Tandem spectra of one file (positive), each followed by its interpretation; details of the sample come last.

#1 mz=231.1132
231.1130 18 precursor
215.0899 5
214.0866 27 C13H12NO2+
189.0744 4
188.0710 29 C11H10NO2+
186.1493 6
169.0836 2
168.1385 6
168.0810 18 C12H10N+
159.0999 13
158.0966 100 C11H12N+
157.0888 3
154.0654 7 C11H8N+
146.0604 12 C9H8NO+
144.0811 7 C10H10N+
130.0655 16 C9H8N+ indolylmethyl (quinolinium)
102.0551 2 C4H8NO2+
74.0240 5 C2H4NO2+
Assignment: Neutral formula C13H14N2O2 ([M+H]+); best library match Tetrahydroharman-3-carboxylic acid, SMILES O=C(O)C1Cc2c([nH]c3ccccc23)C(C)N1. Class: Harmala alkaloids. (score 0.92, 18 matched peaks). It comes off at 2.3 min.

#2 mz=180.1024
180.1022 85 precursor
150.0916 12 C9H12NO+
120.0811 7 C8H10N+
111.9685 5
102.0632 4
101.0598 55 C5H9O2+
94.0652 10 C6H8N+
83.0493 11 C5H7O+
81.0530 5
80.0497 100 C5H6N+
59.0496 5 C3H7O+
55.0548 31 C4H7+
Assignment: The ion is C10H14NO2+. (p = 1.00). It comes off at 2.3 min.
Structure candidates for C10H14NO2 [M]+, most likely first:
  carboxybutylpyridinium, O=C(O)CCCC[n+]1ccccc1: 15%
  none of these: 85%

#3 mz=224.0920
224.0919 5 precursor
207.1132 3
206.0816 5 C11H12NO3+
183.0850 7
182.0817 64 C9H12NO3+
165.0742 10
164.0707 100 C9H10NO2+
159.0442 3
141.9590 2
125.0713 3
123.0636 3
122.0603 39 C7H8NO+
Assignment: C11H14NO4+; most likely C11H13NO4 as [M+H]+. No structure assigned. (p = 0.99). It comes off at 2.4 min.
Structure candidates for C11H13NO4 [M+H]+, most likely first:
  3-(3-acetamido-4-hydroxyphenyl)propanoic acid, CC(=O)Nc1cc(CCC(=O)O)ccc1O: 26%
  none of these: 74%

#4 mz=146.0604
146.0605 100 precursor
130.0868 1
129.0532 1
128.0499 12 C9H6N+
123.9647 3
118.0654 2 C8H8N+
105.9540 1
91.0544 1 C7H7+
84.0810 1
84.0446 1
Assignment: The ion is C9H8NO+. (p = 1.00). It comes off at 2.4 min.

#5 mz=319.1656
319.1654 100 precursor
301.1539 6
301.1186 10
249.1487 10 C15H21O3+
221.1287 18 C12H17N2O2+
220.1336 28 C13H18NO2+
219.1126 9 C12H15N2O2+
180.1021 6 C10H14NO2+
177.1025 7 C10H13N2O+
129.1024 6 C6H13N2O+
120.0811 10 C8H10N+
116.0709 22 C5H10NO2+
111.0440 5 C6H7O2+
101.0599 17 C5H9O2+
100.0758 6 C5H10NO+
95.0855 5 C7H11+
86.0966 18 C5H12N+
84.0810 22 C5H10N+
83.0493 6 C5H7O+
72.0811 8 C4H10N+
70.0655 12 C4H8N+
55.0548 14 C4H7+
Assignment: Best ion formula, uncertain: C17H23N2O4+. (p = 0.69). It comes off at 2.5 min.

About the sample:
Source: Homo sapiens
Acquired on: Q Exactive
This injection: material form: lyophilized; material: feces; treatment: vegan diet; method: Q Exactive, C18 reverse phase, positive mode; extract: methanol-water (1:1)
Data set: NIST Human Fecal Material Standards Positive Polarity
